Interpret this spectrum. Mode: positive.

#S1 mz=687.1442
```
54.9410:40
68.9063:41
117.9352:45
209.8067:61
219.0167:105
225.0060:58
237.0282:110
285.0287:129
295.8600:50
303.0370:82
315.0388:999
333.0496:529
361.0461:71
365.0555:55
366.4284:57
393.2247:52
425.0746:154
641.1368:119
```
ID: Not annotated. Elutes at 208 s.

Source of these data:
Sample origin: Gaultheria procumbens
Acquired on: Orbitrap Fusion
Study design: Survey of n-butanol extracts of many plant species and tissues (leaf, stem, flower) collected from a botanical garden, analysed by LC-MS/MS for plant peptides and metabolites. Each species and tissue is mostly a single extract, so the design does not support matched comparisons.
Sample: material: stem; setting: botanical garden, adult live plants
Data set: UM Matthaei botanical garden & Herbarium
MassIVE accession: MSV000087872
